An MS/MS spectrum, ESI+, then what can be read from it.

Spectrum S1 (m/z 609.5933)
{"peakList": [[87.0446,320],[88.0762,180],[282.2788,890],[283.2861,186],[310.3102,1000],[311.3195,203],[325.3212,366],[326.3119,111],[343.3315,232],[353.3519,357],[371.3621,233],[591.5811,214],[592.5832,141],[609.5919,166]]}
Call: C38H77N2O3+; most likely C38H76N2O3 as [M+H]+. No structure assigned. Estimated probability 0.89. Retention 6.1 min.
Annotated peaks: 609.5919 = precursor; 591.5811 = C38H75N2O2+ loss of H2O; 353.3519 = C22H45N2O+; 343.3315 = C20H43N2O2+; 325.3212 = C20H41N2O+; 310.3102 = C20H40NO+; 282.2788 = C18H36NO+; 88.0762 = C4H10NO+; 87.0446 = C4H7O2+
Candidates for C38H76N2O3 [M+H]+, with the chance of each: CCCCCCCCCCCCCCCCCC(=O)NCCN(CCO)C(=O)CCCCCCCCCCCCCCC (in silico) 14%; 12-hydroxy-N-[2-(octadecanoylamino)ethyl]octadecanamide, CCCCCCCCCCCCCCCCCC(=O)NCCNC(=O)CCCCCCCCCCC(O)CCCCCC 3%; none of these 83%

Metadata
Sample origin: Zea mays
Mass spectrometer: Q-Exactive
Study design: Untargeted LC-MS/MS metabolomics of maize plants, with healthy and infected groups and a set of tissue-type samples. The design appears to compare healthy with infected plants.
Method: Q-Exactive LC-MS/MS
Health: infected
Study: 3D-Maize I
